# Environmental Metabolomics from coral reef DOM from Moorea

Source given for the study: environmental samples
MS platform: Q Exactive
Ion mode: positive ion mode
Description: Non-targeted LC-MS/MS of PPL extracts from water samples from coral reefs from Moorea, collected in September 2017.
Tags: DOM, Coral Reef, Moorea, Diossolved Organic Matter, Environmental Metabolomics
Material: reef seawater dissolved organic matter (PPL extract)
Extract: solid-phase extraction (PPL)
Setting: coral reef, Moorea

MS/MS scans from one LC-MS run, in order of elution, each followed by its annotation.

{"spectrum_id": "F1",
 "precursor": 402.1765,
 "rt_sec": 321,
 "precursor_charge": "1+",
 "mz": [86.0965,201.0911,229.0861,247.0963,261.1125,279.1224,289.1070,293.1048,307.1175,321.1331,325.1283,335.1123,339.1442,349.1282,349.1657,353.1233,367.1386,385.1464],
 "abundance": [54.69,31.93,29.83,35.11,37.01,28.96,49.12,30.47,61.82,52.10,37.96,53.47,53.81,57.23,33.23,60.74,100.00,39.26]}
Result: Composition C18H28NO9+; not identified further.
Annotated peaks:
- 201.0911 = C13H13O2+
- 261.1125 = C15H17O4+ (C3H11NO5 lost)
- 279.1224 = C15H19O5+ (C3H9NO4 lost)
- 289.1070 = C16H17O5+ (C2H11NO4 lost)
- 307.1175 = C16H19O6+ (C2H9NO3 lost)
- 321.1331 = C17H21O6+ (CH7NO3 lost)
- 325.1283 = C16H21O7+ (C2H7NO2 lost)
- 335.1123 = C17H19O7+ (CH9NO2 lost)
- 339.1442 = C17H23O7+ (CH5NO2 lost)
- 349.1282 = C18H21O7+ (2 H2O + NH3 lost)
- 353.1233 = C17H21O8+ (CH7NO lost)
- 367.1386 = C18H23O8+ (H2O + NH3 lost)

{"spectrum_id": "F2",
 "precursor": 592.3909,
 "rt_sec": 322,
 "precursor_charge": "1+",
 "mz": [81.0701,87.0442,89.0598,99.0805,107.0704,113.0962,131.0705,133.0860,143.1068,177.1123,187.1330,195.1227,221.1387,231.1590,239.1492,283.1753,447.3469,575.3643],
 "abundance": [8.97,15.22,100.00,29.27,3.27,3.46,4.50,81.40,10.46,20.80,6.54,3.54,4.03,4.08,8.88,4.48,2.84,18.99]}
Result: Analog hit: dodecaethylene glycol | OCCOCCOCCOCCOCCOCCOCCOCCOCCOCCOCCOCCO | [M+NH4]+ | delta +28.0313 | +C2H4. That gives C26H54O13 ([M+NH4]+). The link is tentative.
Annotated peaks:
- 87.0442 = C4H7O2+
- 89.0598 = C4H9O2+
- 131.0705 = C6H11O3+
- 133.0860 = C6H13O3+
- 177.1123 = C8H17O4+
- 221.1387 = C10H21O5+
- 575.3643 = C26H55O13+ (NH3 lost)

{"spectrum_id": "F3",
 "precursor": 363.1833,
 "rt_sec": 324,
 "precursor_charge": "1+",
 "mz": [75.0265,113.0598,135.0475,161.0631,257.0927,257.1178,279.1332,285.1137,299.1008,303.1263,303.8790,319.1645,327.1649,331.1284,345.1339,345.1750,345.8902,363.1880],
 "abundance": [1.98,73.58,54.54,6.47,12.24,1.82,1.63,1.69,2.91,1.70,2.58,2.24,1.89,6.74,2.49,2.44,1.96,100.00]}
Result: Unknown.

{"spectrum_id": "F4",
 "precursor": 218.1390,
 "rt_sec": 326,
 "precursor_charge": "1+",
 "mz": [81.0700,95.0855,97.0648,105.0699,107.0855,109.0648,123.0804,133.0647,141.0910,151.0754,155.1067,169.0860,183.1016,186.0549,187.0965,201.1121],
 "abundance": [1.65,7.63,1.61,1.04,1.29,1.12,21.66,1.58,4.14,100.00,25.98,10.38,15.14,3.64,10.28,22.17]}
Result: Composition C10H20NO4+; not identified further.
Annotated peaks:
- 95.0855 = C7H11+ (C3H9NO4 lost)
- 123.0804 = C8H11O+ (C2H9NO3 lost)
- 141.0910 = C8H13O2+ (C2H7NO2 lost)
- 151.0754 = C9H11O2+ (CH9NO2 lost)
- 155.1067 = C9H15O2+ (CH5NO2 lost)
- 169.0860 = C9H13O3+ (CH7NO lost)
- 183.1016 = C10H15O3+ (H2O + NH3 lost)
- 187.0965 = C9H15O4+ (CH5N lost)
- 201.1121 = C10H17O4+ (NH3 lost)

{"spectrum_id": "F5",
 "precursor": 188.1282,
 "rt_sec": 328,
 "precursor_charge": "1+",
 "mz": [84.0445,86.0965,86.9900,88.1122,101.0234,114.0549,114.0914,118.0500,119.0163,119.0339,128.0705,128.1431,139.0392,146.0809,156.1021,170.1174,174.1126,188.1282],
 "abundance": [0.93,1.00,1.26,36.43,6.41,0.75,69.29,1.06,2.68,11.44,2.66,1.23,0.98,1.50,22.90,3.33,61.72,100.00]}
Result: C9H18NO3+; most likely C9H17NO3 as [M+H]+. No structure assigned.
Annotated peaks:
- 88.1122 = C5H14N+ (C4H4O3 lost)
- 101.0234 = C4H5O3+ (C5H13N lost)
- 114.0914 = C6H12NO+ (C3H6O2 lost)
- 156.1021 = C8H14NO2+ (CH4O lost)
- 170.1174 = C9H16NO2+ (H2O lost)
- 174.1126 = C8H16NO3+ (CH2 lost)
- 188.1282 = C9H18NO3+ precursor
Possible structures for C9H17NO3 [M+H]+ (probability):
- methyl 3-(3-methylbutylamino)-3-oxopropanoate, COC(=O)CC(=O)NCCC(C)C: 11%
- not listed: 89%

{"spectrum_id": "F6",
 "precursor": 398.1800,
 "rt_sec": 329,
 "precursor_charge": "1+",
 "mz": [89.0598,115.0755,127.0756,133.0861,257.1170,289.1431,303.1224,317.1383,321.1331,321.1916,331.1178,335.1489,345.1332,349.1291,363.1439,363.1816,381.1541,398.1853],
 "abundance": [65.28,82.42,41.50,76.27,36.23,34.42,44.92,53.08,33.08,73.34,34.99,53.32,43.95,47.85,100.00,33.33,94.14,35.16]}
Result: Composition C19H28NO8+; not identified further.
Annotated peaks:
- 89.0598 = C4H9O2+
- 115.0755 = C6H11O2+
- 127.0756 = C7H11O2+
- 133.0861 = C6H13O3+
- 257.1170 = C16H17O3+ (C3H11NO5 lost)
- 289.1431 = C17H21O4+ (C2H7NO4 lost)
- 303.1224 = C17H19O5+ (C2H9NO3 lost)
- 317.1383 = C18H21O5+ (CH7NO3 lost)
- 321.1331 = C17H21O6+ (C2H7NO2 lost)
- 331.1178 = C18H19O6+ (CH9NO2 lost)
- 335.1489 = C18H23O6+ (CH5NO2 lost)
- 345.1332 = C19H21O6+ (2 H2O + NH3 lost)
- 349.1291 = C18H21O7+ (CH7NO lost)
- 363.1439 = C19H23O7+ (H2O + NH3 lost)
- 381.1541 = C19H25O8+ (NH3 lost)
- 398.1853 = C19H28NO8+ precursor

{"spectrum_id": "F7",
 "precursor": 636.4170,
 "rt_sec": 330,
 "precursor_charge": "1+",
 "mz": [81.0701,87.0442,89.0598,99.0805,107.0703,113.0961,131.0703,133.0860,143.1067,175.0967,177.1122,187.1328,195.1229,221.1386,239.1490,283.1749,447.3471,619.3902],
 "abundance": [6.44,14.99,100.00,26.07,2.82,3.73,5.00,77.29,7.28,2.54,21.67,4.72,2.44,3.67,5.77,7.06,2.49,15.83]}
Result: C28H62NO14+; most likely C28H58O14 as [M+NH4]+. No structure assigned.
Annotated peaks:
- 81.0701 = C6H9+
- 87.0442 = C4H7O2+
- 89.0598 = C4H9O2+
- 99.0805 = C6H11O+
- 131.0703 = C6H11O3+
- 133.0860 = C6H13O3+
- 143.1067 = C8H15O2+
- 177.1122 = C8H17O4+
- 187.1328 = C10H19O3+
- 239.1490 = C10H23O6+
- 283.1749 = C12H27O7+
- 619.3902 = C28H59O14+ (NH3 lost)

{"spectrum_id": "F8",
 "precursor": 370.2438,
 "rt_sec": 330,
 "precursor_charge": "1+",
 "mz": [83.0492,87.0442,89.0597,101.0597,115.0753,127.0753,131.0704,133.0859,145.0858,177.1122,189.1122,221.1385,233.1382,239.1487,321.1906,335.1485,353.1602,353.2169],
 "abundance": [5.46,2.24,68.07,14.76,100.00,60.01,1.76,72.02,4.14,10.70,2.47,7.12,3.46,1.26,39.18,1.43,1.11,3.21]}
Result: C16H36NO8+; most likely C16H32O8 as [M+NH4]+. No structure assigned.
Annotated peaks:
- 83.0492 = C5H7O+
- 89.0597 = C4H9O2+
- 101.0597 = C5H9O2+
- 115.0753 = C6H11O2+
- 127.0753 = C7H11O2+
- 133.0859 = C6H13O3+
- 145.0858 = C7H13O3+
- 177.1122 = C8H17O4+ (C8H19NO4 lost)
- 221.1385 = C10H21O5+ (C6H15NO3 lost)
- 321.1906 = C15H29O7+ (CH7NO lost)

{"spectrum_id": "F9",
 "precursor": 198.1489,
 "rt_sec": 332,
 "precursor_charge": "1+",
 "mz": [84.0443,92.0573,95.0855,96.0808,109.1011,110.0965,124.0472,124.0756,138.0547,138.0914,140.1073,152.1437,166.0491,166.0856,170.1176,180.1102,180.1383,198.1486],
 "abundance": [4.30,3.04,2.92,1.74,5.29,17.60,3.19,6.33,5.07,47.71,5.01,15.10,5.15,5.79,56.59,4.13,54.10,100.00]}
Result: Composition C11H20NO2+; not identified further.
Annotated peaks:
- 84.0443 = C4H6NO+ (C7H14O lost)
- 95.0855 = C7H11+ (C4H9NO2 lost)
- 109.1011 = C8H13+ (C3H7NO2 lost)
- 110.0965 = C7H12N+ (C4H8O2 lost)
- 124.0756 = C7H10NO+ (C4H10O lost)
- 138.0914 = C8H12NO+ (C3H8O lost)
- 140.1073 = C8H14NO+ (C3H6O lost)
- 152.1437 = C10H18N+ (CH2O2 lost)
- 170.1176 = C9H16NO2+ (C2H4 lost)
- 180.1383 = C11H18NO+ (H2O lost)
- 198.1486 = C11H20NO2+ precursor

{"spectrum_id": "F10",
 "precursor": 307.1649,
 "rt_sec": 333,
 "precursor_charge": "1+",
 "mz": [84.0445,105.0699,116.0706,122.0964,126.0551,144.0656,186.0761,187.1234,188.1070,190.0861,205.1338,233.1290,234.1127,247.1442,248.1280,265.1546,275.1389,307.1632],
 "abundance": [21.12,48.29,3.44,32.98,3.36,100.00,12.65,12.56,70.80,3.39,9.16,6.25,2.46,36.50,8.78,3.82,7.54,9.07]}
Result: C16H23N2O4+; most likely C16H22N2O4 as [M+H]+. No structure assigned.
Annotated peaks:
- 84.0445 = C4H6NO+
- 105.0699 = C8H9+
- 122.0964 = C8H12N+ (C8H11NO4 lost)
- 144.0656 = C6H10NO3+ (C10H13NO lost)
- 186.0761 = C8H12NO4+ (C8H11N lost)
- 187.1234 = C12H15N2+ (C4H8O4 lost)
- 188.1070 = C12H14NO+ (C4H9NO3 lost)
- 205.1338 = C12H17N2O+ (C4H6O3 lost)
- 233.1290 = C13H17N2O2+ (C3H6O2 lost)
- 247.1442 = C14H19N2O2+ (C2H4O2 lost)
- 248.1280 = C14H18NO3+ (C2H5NO lost)
- 275.1389 = C15H19N2O3+ (CH4O lost)
- 307.1632 = C16H23N2O4+ precursor
Possible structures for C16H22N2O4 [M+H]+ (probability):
- COC(=O)C(CCC(=O)NCCc1ccccc1)NC(C)=O (in silico): 21%
- not listed: 79%

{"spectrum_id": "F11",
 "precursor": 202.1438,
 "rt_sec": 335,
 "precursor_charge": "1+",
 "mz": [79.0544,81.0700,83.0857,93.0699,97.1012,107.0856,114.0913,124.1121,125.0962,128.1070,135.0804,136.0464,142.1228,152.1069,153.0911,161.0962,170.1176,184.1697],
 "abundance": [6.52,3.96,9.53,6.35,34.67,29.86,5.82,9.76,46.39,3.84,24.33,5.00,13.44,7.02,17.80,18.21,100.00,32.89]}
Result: C10H20NO3+; most likely C10H19NO3 as [M+H]+. No structure assigned.
Annotated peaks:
- 79.0544 = C6H7+ (C4H13NO3 lost)
- 83.0857 = C6H11+ (C4H9NO3 lost)
- 93.0699 = C7H9+ (C3H11NO3 lost)
- 97.1012 = C7H13+ (C3H7NO3 lost)
- 107.0856 = C8H11+ (C2H9NO3 lost)
- 114.0913 = C6H12NO+ (C4H8O2 lost)
- 124.1121 = C8H14N+ (C2H6O3 lost)
- 125.0962 = C8H13O+ (C2H7NO2 lost)
- 135.0804 = C9H11O+ (CH9NO2 lost)
- 142.1228 = C8H16NO+ (C2H4O2 lost)
- 152.1069 = C9H14NO+ (CH6O2 lost)
- 153.0911 = C9H13O2+ (CH7NO lost)
- 170.1176 = C9H16NO2+ (CH4O lost)
Possible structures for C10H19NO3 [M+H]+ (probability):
- methyl 9-amino-9-oxononanoate, COC(=O)CCCCCCCC(N)=O: 42%
- 10-amino-10-oxodecanoic acid, NC(=O)CCCCCCCCC(=O)O: 3%
- 8-amino-3,6-dimethyl-8-oxooctanoic acid, CC(CCC(C)CC(=O)O)CC(N)=O: 3%
- not listed: 52%

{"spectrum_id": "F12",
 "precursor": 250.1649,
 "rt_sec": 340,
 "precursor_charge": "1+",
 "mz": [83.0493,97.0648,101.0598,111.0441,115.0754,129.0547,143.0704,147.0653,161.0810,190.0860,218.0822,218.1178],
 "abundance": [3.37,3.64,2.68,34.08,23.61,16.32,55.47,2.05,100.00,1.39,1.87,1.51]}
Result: C11H24NO5+; most likely C11H20O5 as [M+NH4]+. No structure assigned.
Annotated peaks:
- 111.0441 = C6H7O2+ (C5H17NO3 lost)
- 115.0754 = C6H11O2+ (C5H13NO3 lost)
- 129.0547 = C6H9O3+ (C5H15NO2 lost)
- 161.0810 = C7H13O4+ (C4H11NO lost)
Possible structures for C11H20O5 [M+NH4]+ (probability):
- 7-(4-hydroxybutoxy)-7-oxoheptanoic acid, O=C(O)CCCCCC(=O)OCCCCO: 11%
- 6-O-(4-hydroxybutyl) 1-O-methyl hexanedioate, COC(=O)CCCCC(=O)OCCCCO: 8%
- not listed: 81%

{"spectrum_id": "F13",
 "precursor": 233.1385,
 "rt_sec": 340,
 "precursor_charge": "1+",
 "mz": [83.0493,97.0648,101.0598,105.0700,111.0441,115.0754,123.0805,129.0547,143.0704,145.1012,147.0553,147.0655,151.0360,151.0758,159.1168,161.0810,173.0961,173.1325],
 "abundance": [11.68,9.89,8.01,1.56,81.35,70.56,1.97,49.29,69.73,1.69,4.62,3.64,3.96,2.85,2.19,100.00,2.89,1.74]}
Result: C11H21O5+; most likely C11H20O5 as [M+H]+. No structure assigned.
Annotated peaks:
- 83.0493 = C5H7O+ (C6H14O4 lost)
- 97.0648 = C6H9O+ (C5H12O4 lost)
- 101.0598 = C5H9O2+ (C6H12O3 lost)
- 111.0441 = C6H7O2+ (C5H14O3 lost)
- 115.0754 = C6H11O2+ (C5H10O3 lost)
- 129.0547 = C6H9O3+ (C5H12O2 lost)
- 143.0704 = C7H11O3+ (C4H10O2 lost)
- 161.0810 = C7H13O4+ (C4H8O lost)
Possible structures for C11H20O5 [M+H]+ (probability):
- 6-O-(4-hydroxybutyl) 1-O-methyl hexanedioate, COC(=O)CCCCC(=O)OCCCCO: 24%
- 7-(4-hydroxybutoxy)-7-oxoheptanoic acid, O=C(O)CCCCCC(=O)OCCCCO: 16%
- neopentyl glycol adipate, CC(C)(CO)COC(=O)CCCCC(=O)O: 3%
- not listed: 57%

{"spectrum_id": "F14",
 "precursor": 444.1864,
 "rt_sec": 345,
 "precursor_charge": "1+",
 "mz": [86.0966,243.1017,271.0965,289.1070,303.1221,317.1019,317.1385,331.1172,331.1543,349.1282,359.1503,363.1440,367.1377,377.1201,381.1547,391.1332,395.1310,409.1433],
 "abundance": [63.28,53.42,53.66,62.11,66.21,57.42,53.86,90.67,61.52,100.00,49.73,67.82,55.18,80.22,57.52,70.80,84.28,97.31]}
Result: Composition C20H30NO10+; not identified further.
Annotated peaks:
- 243.1017 = C15H15O3+
- 303.1221 = C17H19O5+ (C3H11NO5 lost)
- 317.1019 = C17H17O6+ (C3H13NO4 lost)
- 317.1385 = C18H21O5+ (C2H9NO5 lost)
- 331.1172 = C18H19O6+ (C2H11NO4 lost)
- 331.1543 = C19H23O5+ (CH7NO5 lost)
- 349.1282 = C18H21O7+ (C2H9NO3 lost)
- 363.1440 = C19H23O7+ (CH7NO3 lost)
- 381.1547 = C19H25O8+ (CH5NO2 lost)

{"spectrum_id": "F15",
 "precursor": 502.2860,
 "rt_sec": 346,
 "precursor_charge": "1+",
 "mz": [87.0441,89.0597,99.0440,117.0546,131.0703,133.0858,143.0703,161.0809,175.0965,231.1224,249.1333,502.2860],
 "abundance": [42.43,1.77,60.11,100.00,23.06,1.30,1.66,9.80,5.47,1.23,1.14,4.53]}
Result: C21H44NO12+; most likely C21H40O12 as [M+NH4]+. No structure assigned.
Annotated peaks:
- 87.0441 = C4H7O2+
- 99.0440 = C5H7O2+
- 117.0546 = C5H9O3+
- 131.0703 = C6H11O3+
- 161.0809 = C7H13O4+
- 175.0965 = C8H15O4+
- 502.2860 = C21H44NO12+ precursor
Possible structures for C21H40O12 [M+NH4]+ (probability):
- COC(=O)CCOCCOCCOCCOCCOCCOCCOCCOCCC(=O)O: 28%
- COC(=O)CCOCCOCCOCCOCCOCCOCCOCCOCC(=O)OC: 14%
- CC(=O)OCCOCCOCCOCCOCCOCCOCCOCCOCCC(=O)O: 6%
- not listed: 52%

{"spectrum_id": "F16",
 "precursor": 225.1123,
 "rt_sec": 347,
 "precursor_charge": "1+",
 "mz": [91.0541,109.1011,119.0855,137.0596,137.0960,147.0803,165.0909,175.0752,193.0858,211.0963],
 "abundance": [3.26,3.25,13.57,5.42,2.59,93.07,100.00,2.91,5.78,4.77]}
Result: Composition C12H17O4+; not identified further.
Annotated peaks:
- 119.0855 = C9H11+ (C3H6O4 lost)
- 137.0596 = C8H9O2+ (C4H8O2 lost)
- 147.0803 = C10H11O+ (C2H6O3 lost)
- 165.0909 = C10H13O2+ (C2H4O2 lost)
- 193.0858 = C11H13O3+ (CH4O lost)
- 211.0963 = C11H15O4+ (CH2 lost)

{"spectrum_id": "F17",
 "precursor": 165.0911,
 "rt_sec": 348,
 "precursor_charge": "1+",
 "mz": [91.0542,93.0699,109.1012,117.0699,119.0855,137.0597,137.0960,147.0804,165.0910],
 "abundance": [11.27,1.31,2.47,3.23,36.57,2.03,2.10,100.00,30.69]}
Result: Composition C10H13O2+; not identified further.
Annotated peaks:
- 91.0542 = C7H7+ (C3H6O2 lost)
- 119.0855 = C9H11+ (CH2O2 lost)
- 147.0804 = C10H11O+ (H2O lost)
- 165.0910 = C10H13O2+ precursor

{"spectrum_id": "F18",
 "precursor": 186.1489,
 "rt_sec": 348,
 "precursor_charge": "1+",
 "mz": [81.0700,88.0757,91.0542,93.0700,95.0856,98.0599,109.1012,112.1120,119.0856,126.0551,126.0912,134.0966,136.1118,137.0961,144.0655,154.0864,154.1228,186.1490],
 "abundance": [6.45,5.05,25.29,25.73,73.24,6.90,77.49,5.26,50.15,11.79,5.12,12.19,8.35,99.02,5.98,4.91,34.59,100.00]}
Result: Composition C10H20NO2+; not identified further.
Annotated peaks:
- 81.0700 = C6H9+ (C4H11NO2 lost)
- 88.0757 = C4H10NO+ (C6H10O lost)
- 91.0542 = C7H7+ (C3H13NO2 lost)
- 93.0700 = C7H9+ (C3H11NO2 lost)
- 95.0856 = C7H11+ (C3H9NO2 lost)
- 98.0599 = C5H8NO+ (C5H12O lost)
- 109.1012 = C8H13+ (C2H7NO2 lost)
- 112.1120 = C7H14N+ (C3H6O2 lost)
- 119.0856 = C9H11+ (CH9NO2 lost)
- 126.0912 = C7H12NO+ (C3H8O lost)
- 134.0966 = C9H12N+ (CH8O2 lost)
- 136.1118 = C9H14N+ (CH6O2 lost)
- 137.0961 = C9H13O+ (CH7NO lost)
- 154.1228 = C9H16NO+ (CH4O lost)
- 186.1490 = C10H20NO2+ precursor

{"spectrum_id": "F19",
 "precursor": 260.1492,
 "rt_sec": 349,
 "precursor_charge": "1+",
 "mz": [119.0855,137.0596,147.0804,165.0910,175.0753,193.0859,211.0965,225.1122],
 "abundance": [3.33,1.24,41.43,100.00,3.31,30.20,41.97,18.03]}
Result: Composition C12H22NO5+; not identified further.
Annotated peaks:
- 147.0804 = C10H11O+ (C2H11NO4 lost)
- 165.0910 = C10H13O2+ (C2H9NO3 lost)
- 193.0859 = C11H13O3+ (CH9NO2 lost)
- 211.0965 = C11H15O4+ (CH7NO lost)
- 225.1122 = C12H17O4+ (H2O + NH3 lost)

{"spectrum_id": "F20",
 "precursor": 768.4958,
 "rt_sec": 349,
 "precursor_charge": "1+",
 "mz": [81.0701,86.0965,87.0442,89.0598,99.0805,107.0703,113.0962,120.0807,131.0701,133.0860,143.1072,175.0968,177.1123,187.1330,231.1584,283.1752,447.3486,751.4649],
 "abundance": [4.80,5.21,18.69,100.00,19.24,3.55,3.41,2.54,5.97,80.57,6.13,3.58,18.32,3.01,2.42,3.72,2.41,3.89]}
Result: C34H74NO17+; most likely C34H70O17 as [M+NH4]+. No structure assigned.
Annotated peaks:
- 81.0701 = C6H9+
- 87.0442 = C4H7O2+
- 89.0598 = C4H9O2+
- 99.0805 = C6H11O+
- 131.0701 = C6H11O3+
- 133.0860 = C6H13O3+
- 143.1072 = C8H15O2+
- 177.1123 = C8H17O4+
Possible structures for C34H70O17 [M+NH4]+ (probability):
- CCC(CO)(COCCOCCOCCOCCOCCOCCOCCO)COCCOCCOCCOCCOCCOCCOCCO (in silico): 7%
- CCC(COCCOCCOCCOCCO)(COCCOCCOCCOCCOCCO)COCCOCCOCCOCCOCCO (in silico): 4%
- not listed: 89%

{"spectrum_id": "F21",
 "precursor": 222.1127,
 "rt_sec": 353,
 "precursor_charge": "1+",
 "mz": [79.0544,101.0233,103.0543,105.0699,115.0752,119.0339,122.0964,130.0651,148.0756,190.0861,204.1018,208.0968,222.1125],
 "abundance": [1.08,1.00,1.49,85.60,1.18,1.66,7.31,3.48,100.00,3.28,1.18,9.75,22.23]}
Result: C12H16NO3+; most likely C12H15NO3 as [M+H]+. No structure assigned.
Annotated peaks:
- 105.0699 = C8H9+ (C4H7NO3 lost)
- 122.0964 = C8H12N+ (C4H4O3 lost)
- 148.0756 = C9H10NO+ (C3H6O2 lost)
- 208.0968 = C11H14NO3+ (CH2 lost)
- 222.1125 = C12H16NO3+ precursor
Possible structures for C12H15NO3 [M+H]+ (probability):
- methyl 3-oxo-3-(2-phenylethylamino)propanoate, COC(=O)CC(=O)NCCc1ccccc1: 18%
- O=C(O)CCC(=O)NCCc1ccccc1: 4%
- not listed: 78%

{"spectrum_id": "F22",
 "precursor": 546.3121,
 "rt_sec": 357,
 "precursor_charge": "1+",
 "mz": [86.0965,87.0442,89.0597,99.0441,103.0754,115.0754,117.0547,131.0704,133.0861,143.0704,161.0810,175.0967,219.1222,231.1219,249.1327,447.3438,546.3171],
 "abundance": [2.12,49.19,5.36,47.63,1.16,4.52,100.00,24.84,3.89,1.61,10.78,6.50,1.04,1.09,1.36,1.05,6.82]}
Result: C23H48NO13+; most likely C23H44O13 as [M+NH4]+. No structure assigned. Class: Carboxylic acids and derivatives.
Annotated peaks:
- 87.0442 = C4H7O2+
- 89.0597 = C4H9O2+
- 99.0441 = C5H7O2+
- 115.0754 = C6H11O2+
- 117.0547 = C5H9O3+
- 131.0704 = C6H11O3+
- 161.0810 = C7H13O4+
- 175.0967 = C8H15O4+
- 546.3171 = C23H48NO13+ precursor
Possible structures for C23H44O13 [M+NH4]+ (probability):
- COC(=O)CCOCCOCCOCCOCCOCCOCCOCCOCCOCCC(=O)O: 18%
- COC(=O)CCOCCOCCOCCOCCOCCOCCOCCOCCOCC(=O)OC: 6%
- not listed: 76%

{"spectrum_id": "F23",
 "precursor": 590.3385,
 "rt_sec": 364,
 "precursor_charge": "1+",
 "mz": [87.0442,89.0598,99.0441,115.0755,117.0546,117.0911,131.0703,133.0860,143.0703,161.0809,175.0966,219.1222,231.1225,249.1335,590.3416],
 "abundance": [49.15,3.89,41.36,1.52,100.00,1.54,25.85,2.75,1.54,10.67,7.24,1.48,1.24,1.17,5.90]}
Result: C25H52NO14+; most likely C25H48O14 as [M+NH4]+. No structure assigned.
Annotated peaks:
- 87.0442 = C4H7O2+
- 99.0441 = C5H7O2+
- 117.0546 = C5H9O3+
- 131.0703 = C6H11O3+
- 161.0809 = C7H13O4+
- 175.0966 = C8H15O4+
- 590.3416 = C25H52NO14+ precursor
Possible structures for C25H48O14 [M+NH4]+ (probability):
- COC(=O)CCOCCOCCOCCOCCOCCOCCOCCOCCOCCOCCC(=O)O: 26%
- CC(=O)OCCOCCOCCOCCOCCOCCOCCOCCOCCOCCOCCC(=O)O: 5%
- COC(=O)CCOCCOCCOCCOCCOCCOCCOCCOCCOCCOCC(=O)OC: 3%
- not listed: 66%

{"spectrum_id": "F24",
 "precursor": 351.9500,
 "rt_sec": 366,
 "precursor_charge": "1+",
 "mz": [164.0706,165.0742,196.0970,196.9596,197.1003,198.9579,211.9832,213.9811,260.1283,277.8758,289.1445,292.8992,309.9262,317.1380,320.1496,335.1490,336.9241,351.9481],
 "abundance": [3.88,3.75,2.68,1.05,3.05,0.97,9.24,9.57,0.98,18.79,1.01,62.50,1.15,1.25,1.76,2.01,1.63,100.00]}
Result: Unknown.

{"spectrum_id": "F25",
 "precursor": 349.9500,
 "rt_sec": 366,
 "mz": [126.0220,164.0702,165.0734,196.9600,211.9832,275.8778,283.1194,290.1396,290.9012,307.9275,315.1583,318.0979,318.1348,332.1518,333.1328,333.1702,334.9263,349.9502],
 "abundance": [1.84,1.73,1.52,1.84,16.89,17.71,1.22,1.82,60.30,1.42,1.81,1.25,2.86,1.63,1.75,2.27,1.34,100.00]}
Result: Unassigned.

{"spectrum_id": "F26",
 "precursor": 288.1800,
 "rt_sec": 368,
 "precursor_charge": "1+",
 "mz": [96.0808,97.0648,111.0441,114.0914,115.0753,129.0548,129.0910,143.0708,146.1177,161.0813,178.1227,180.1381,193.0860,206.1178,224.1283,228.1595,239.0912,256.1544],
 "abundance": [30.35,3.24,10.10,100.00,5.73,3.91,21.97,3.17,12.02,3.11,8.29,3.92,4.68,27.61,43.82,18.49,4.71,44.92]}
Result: C14H26NO5+; most likely C14H25NO5 as [M+H]+. No structure assigned.
Annotated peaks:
- 96.0808 = C6H10N+ (C8H16O5 lost)
- 111.0441 = C6H7O2+ (C8H19NO3 lost)
- 114.0914 = C6H12NO+ (C8H14O4 lost)
- 115.0753 = C6H11O2+ (C8H15NO3 lost)
- 129.0910 = C7H13O2+ (C7H13NO3 lost)
- 146.1177 = C7H16NO2+ (C7H10O3 lost)
- 178.1227 = C11H16NO+ (C3H10O4 lost)
- 193.0860 = C11H13O3+ (C3H13NO2 lost)
- 206.1178 = C12H16NO2+ (C2H10O3 lost)
- 224.1283 = C12H18NO3+ (C2H8O2 lost)
- 228.1595 = C12H22NO3+ (C2H4O2 lost)
- 256.1544 = C13H22NO4+ (CH4O lost)
Possible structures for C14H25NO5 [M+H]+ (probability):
- COC(=O)CCCCCNC(=O)CCCCCC(=O)O (in silico): 10%
- COC(=O)CCCCCNC(=O)CCCCC(=O)OC (in silico): 5%
- not listed: 85%

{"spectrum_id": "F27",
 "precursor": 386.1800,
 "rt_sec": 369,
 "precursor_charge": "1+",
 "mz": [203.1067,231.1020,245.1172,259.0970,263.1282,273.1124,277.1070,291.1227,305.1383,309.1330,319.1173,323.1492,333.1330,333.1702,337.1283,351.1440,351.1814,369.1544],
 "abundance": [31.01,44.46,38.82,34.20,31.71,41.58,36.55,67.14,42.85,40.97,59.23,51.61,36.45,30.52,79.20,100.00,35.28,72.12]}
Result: C18H28NO8+; most likely C18H24O8 as [M+NH4]+. No structure assigned.
Annotated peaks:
- 203.1067 = C13H15O2+ (C5H13NO6 lost)
- 245.1172 = C15H17O3+ (C3H11NO5 lost)
- 259.0970 = C15H15O4+ (C3H13NO4 lost)
- 263.1282 = C15H19O4+ (C3H9NO4 lost)
- 273.1124 = C16H17O4+ (C2H11NO4 lost)
- 277.1070 = C15H17O5+ (C3H11NO3 lost)
- 291.1227 = C16H19O5+ (C2H9NO3 lost)
- 305.1383 = C17H21O5+ (CH7NO3 lost)
- 309.1330 = C16H21O6+ (C2H7NO2 lost)
- 319.1173 = C17H19O6+ (CH9NO2 lost)
- 323.1492 = C17H23O6+ (CH5NO2 lost)
- 333.1330 = C18H21O6+ (2 H2O + NH3 lost)
- 337.1283 = C17H21O7+ (CH7NO lost)
- 351.1440 = C18H23O7+ (H2O + NH3 lost)
- 369.1544 = C18H25O8+ (NH3 lost)

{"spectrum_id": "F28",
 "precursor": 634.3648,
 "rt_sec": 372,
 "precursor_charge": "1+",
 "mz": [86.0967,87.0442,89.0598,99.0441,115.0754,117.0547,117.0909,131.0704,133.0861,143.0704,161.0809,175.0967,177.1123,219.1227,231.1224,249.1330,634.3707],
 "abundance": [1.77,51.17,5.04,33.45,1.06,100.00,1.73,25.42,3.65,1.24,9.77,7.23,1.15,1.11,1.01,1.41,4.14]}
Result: C27H56NO15+; most likely C27H52O15 as [M+NH4]+. No structure assigned.
Annotated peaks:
- 87.0442 = C4H7O2+
- 89.0598 = C4H9O2+
- 99.0441 = C5H7O2+
- 117.0547 = C5H9O3+
- 131.0704 = C6H11O3+
- 161.0809 = C7H13O4+
- 175.0967 = C8H15O4+
- 634.3707 = C27H56NO15+ precursor
Possible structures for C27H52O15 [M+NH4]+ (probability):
- COC(=O)CCOCCOCCOCCOCCOCCOCCOCCOCCOCCOCCOCCC(=O)O: 23%
- COC(=O)CCOCCOCCOCCOCCOCCOCCOCCOCCOCCOCCOCC(=O)OC: 20%
- CC(=O)OCCOCCOCCOCCOCCOCCOCCOCCOCCOCCOCCOCCC(=O)O: 6%
- not listed: 51%

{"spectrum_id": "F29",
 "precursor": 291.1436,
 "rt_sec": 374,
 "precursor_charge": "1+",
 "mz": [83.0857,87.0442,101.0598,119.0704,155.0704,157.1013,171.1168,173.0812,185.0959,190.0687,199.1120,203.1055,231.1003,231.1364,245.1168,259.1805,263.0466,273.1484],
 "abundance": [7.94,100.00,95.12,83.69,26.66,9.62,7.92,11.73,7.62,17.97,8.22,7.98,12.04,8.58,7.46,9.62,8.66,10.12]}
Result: C13H23O7+; most likely C13H22O7 as [M+H]+. No structure assigned.
Annotated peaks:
- 83.0857 = C6H11+
- 87.0442 = C4H7O2+
- 101.0598 = C5H9O2+ (C8H14O5 lost)
- 119.0704 = C5H11O3+ (C8H12O4 lost)
- 155.0704 = C8H11O3+ (C5H12O4 lost)
- 157.1013 = C12H13+ (CH10O7 lost)
- 173.0812 = C8H13O4+ (C5H10O3 lost)
